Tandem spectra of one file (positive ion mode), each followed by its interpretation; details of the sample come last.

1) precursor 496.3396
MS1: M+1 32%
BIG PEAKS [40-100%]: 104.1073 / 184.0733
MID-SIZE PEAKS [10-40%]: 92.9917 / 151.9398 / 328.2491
LPC 16:0, C24H50NO7P, [M+H]+; lysophosphatidylcholine by its class-specific fragments. Retention 83 s.
Fragment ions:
104.1073: C5H14NO+
184.0733: C5H15NO4P+
328.2491: C18H34NO4+ loss of C6H17O3P

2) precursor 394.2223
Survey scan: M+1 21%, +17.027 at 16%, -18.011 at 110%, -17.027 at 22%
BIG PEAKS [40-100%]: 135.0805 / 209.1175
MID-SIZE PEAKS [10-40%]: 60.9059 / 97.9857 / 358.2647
Bisphenol A bis(2,3-dihydroxypropyl) ether, CC(C)(c1ccc(OCC(O)CO)cc1)c1ccc(OCC(O)CO)cc1; C21H28O6, [M+NH4]+. No standard was run. Likely class: Benzene and substituted derivatives. (p = 0.90). Retention 104 s.
Fragment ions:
135.0805: C9H11O+
209.1175: C12H17O3+ (piece *C(C)(C)c1ccc(OCC(O)CO)cc1)
Ranked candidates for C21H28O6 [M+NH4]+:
0.90 Bisphenol A bis(2,3-dihydroxypropyl) ether, CC(C)(c1ccc(OCC(O)CO)cc1)c1ccc(OCC(O)CO)cc1
0.10 not listed

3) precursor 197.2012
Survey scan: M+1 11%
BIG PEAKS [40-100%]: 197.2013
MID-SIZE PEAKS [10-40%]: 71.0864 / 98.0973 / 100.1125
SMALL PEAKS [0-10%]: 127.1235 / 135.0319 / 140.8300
Composition C12H25N2+; not identified further. (p = 0.99). Retention 105 s.
Fragment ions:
71.0864: C5H11+ loss of C7H14N2
98.0973: C6H12N+ loss of C6H13N
100.1125: C6H14N+ loss of C6H11N
127.1235: C7H15N2+ loss of C5H10
197.2013: C12H25N2+ (precursor)

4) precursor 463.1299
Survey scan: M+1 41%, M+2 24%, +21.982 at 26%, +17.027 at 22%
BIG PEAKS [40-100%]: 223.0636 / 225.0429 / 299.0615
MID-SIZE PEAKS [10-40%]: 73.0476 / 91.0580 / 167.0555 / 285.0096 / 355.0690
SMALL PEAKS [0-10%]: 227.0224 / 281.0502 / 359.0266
Tentative composition C23H22F3N2O3S+. Likely class: Organooxygen compounds. (p = 0.90). Retention 114 s.
Fragment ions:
91.0580: C4H11S+
299.0615: C16H13NO3S+•
355.0690: C19H10F3N2O2+ loss of C4H12OS

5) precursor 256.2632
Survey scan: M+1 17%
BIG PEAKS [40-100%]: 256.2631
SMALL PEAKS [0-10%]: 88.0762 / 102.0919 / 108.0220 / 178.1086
Composition C16H34NO+; not identified further. (p = 1.00). Retention 128 s.
Fragment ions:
88.0762: C4H10NO+ loss of C12H24
102.0919: C5H12NO+ loss of C11H22
256.2631: C16H34NO+ (precursor)
Ranked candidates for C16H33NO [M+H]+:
0.31 Palmitamide, CCCCCCCCCCCCCCCC(N)=O
0.06 N-(12-methyltridecyl)acetamide, CC(=O)NCCCCCCCCCCCC(C)C
0.04 N-tetradecylacetamide, CCCCCCCCCCCCCCNC(C)=O
0.59 not listed

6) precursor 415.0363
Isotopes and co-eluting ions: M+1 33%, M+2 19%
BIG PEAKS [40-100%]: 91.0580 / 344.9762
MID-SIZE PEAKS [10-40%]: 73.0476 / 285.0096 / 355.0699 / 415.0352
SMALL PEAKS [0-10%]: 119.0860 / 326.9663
Formula C13H18O11S2 ([M+H]+), rings plus double bonds: 5. No structure assigned. Retention 141 s.
Fragment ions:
91.0580: C4H11S+
119.0860: C9H11+
285.0096: C8H13O7S2+ loss of C5H6O4
344.9762: C12H9O8S2+ loss of CH10O3
355.0699: C12H19O10S+ loss of COS
415.0352: C13H19O11S2+ (precursor)

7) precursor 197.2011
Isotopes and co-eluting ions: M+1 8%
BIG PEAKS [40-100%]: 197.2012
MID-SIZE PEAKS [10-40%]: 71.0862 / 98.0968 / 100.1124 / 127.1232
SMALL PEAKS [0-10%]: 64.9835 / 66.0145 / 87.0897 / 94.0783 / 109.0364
Composition C12H25N2+; not identified further. (p = 0.99). Retention 145 s.
Fragment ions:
71.0862: C5H11+ loss of C7H14N2
98.0968: C6H12N+ loss of C6H13N
100.1124: C6H14N+ loss of C6H11N
127.1232: C7H15N2+ loss of C5H10
197.2012: C12H25N2+ (precursor)

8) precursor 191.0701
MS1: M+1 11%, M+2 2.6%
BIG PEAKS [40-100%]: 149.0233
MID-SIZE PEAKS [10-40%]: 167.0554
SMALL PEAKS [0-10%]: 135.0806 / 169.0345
Composition C11H11O3+; not identified further. (p = 0.99). Retention 155 s.
Fragment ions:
149.0233: C8H5O3+ loss of C3H6
Ranked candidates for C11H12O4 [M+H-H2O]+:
0.40 2-propoxycarbonylbenzoic acid, CCCOC(=O)c1ccccc1C(=O)O
0.60 not listed

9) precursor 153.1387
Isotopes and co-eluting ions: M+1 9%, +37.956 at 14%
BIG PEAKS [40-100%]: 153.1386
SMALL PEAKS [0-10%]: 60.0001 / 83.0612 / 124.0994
Composition C9H17N2+; not identified further. (p = 0.97). Retention 165 s.
Fragment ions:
83.0612: C4H7N2+ loss of C5H10
153.1386: C9H17N2+ (precursor)

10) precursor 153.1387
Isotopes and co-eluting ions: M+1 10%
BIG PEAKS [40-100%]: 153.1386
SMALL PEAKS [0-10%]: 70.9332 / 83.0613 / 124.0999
Composition C9H17N2+; not identified further. (p = 0.96). Retention 212 s.
Fragment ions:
83.0613: C4H7N2+ loss of C5H10
153.1386: C9H17N2+ (precursor)

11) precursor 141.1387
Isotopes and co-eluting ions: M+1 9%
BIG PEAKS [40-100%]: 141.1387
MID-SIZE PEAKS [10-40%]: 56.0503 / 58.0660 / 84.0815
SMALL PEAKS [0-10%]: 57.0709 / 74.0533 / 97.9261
Composition C8H17N2+; not identified further. (p = 1.00). Retention 220 s.
Fragment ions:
56.0503: C3H6N+ loss of C5H11N
57.0709: C4H9+ loss of C4H8N2
58.0660: C3H8N+ loss of C5H9N
84.0815: C5H10N+ loss of C3H7N
141.1387: C8H17N2+ (precursor)

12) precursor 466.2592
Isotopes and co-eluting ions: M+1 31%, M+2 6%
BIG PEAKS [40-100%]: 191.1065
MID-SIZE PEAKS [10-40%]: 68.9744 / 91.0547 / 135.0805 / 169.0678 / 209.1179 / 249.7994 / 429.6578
Ion C28H36NO5+, likely [M+NH4]+ of C28H32O5; structure open. Likely class: Benzene and substituted derivatives. (p = 0.91). Retention 224 s.
Fragment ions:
91.0547: C7H7+
135.0805: C9H11O+
191.1065: C12H15O2+
209.1179: C12H17O3+
Ranked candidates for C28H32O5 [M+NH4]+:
0.19 CC(C)(c1ccc(OCC(O)COCc2ccccc2)cc1)c1ccc(OCC2CO2)cc1 (in silico)
0.81 not listed

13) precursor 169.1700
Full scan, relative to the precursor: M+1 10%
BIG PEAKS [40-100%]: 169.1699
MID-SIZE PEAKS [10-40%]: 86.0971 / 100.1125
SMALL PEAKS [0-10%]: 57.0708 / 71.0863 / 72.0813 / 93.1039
Composition C10H21N2+; not identified further. (p = 0.99). Retention 224 s.
Fragment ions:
57.0708: C4H9+ loss of C6H12N2
71.0863: C5H11+ loss of C5H10N2
72.0813: C4H10N+ loss of C6H11N
86.0971: C5H12N+ loss of C5H9N
100.1125: C6H14N+ loss of C4H7N
169.1699: C10H21N2+ (precursor)

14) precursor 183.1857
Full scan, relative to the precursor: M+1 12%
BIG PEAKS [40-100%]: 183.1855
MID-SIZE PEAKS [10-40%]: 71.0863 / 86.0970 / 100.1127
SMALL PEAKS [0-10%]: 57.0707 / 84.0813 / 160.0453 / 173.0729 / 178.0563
Composition C11H23N2+; not identified further. (p = 0.99). Retention 225 s.
Fragment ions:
57.0707: C4H9+ loss of C7H14N2
71.0863: C5H11+ loss of C6H12N2
84.0813: C5H10N+ loss of C6H13N
86.0970: C5H12N+ loss of C6H11N
100.1127: C6H14N+ loss of C5H9N
183.1855: C11H23N2+ (precursor)

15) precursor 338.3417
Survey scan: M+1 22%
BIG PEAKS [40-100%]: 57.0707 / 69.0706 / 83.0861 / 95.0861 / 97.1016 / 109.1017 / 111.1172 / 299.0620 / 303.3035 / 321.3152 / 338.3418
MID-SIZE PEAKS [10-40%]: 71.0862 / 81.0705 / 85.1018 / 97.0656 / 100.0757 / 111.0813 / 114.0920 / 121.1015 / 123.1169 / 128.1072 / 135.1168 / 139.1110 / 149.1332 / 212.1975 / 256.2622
FA 22:1 amide, C22H43NO, [M+H]+ (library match). (fatty acid amide). Retention 226 s.
Fragment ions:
57.0707: C4H9+
69.0706: C5H9+
71.0862: C5H11+
81.0705: C6H9+
83.0861: C6H11+
85.1018: C6H13+
95.0861: C7H11+
97.0656: C6H9O+
97.1016: C7H13+
100.0757: C5H10NO+
109.1017: C8H13+
111.0813: C7H11O+
111.1172: C8H15+
114.0920: C6H12NO+
121.1015: C9H13+
123.1169: C9H15+
128.1072: C7H14NO+
135.1168: C10H15+
149.1332: C11H17+ loss of C11H27NO
321.3152: C22H41O+ loss of NH3
338.3418: C22H44NO+ (precursor)

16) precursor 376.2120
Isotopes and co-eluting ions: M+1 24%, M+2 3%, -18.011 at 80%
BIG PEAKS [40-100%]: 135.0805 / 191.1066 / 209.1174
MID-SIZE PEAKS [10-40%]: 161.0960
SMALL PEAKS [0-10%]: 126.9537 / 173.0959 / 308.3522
[M+NH4]+, C21H26O5, c1cc(C(C)(C)c2ccc(OCC(O)CO)cc2)ccc1OCC1CO1, Bisphenol A (2,3-dihydroxypropyl) glycidyl ether [level 2]. Retention 228 s.
Fragment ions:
135.0805: C9H11O+
161.0960: C11H13O+
173.0959: C12H13O+
191.1066: C12H15O2+ (piece *C(C)(C)c1ccc(OCC2CO2)cc1)
209.1174: C12H17O3+ (piece *C(C)(C)c1ccc(OCC(O)CO)cc1)

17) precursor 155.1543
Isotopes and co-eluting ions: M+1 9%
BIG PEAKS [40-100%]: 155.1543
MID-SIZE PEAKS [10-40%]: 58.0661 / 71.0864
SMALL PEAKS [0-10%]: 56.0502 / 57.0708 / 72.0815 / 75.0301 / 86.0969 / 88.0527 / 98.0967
Ion C9H19N2+, likely [M+H]+ of C9H18N2; structure open. (p = 0.74). Retention 231 s.
Fragment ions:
56.0502: C3H6N+ loss of C6H13N
57.0708: C4H9+ loss of C5H10N2
58.0661: C3H8N+ loss of C6H11N
71.0864: C5H11+ loss of C4H8N2
72.0815: C4H10N+ loss of C5H9N
86.0969: C5H12N+ loss of C4H7N
98.0967: C6H12N+ loss of C3H7N
155.1543: C9H19N2+ (precursor)

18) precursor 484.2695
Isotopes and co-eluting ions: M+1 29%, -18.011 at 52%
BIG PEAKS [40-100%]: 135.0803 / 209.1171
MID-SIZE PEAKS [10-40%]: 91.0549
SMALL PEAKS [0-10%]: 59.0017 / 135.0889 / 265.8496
Ion C28H38NO6+, likely [M+NH4]+ of C28H34O6; structure open. Likely class: Benzene and substituted derivatives. (p = 0.99). Retention 231 s.
Fragment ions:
91.0549: C7H7+
135.0803: C9H11O+
209.1171: C12H17O3+
Ranked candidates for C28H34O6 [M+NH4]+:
0.22 CC(C)(c1ccc(OCC(O)CO)cc1)c1ccc(OCC(O)COCc2ccccc2)cc1 (in silico)
0.78 not listed

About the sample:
Species: Homo sapiens
MS platform: Thermo Scientific Q Exactive Orbitrap
Study design: Phase I dose-escalation trial of intracerebroventricular transplantation of allogeneic neural stem cells in patients with secondary progressive multiple sclerosis. CSF was profiled by metabolomics and lipidomics at run-in and at follow-up times after transplantation to see time and dose responses.
Run details: material: cerebrospinal fluid; clinical group: secondary progressive multiple sclerosis; method: lipidomics positive mode; time: 1 month after transplantation; treatment: intracerebroventricular transplantation of allogeneic neural stem cells
Data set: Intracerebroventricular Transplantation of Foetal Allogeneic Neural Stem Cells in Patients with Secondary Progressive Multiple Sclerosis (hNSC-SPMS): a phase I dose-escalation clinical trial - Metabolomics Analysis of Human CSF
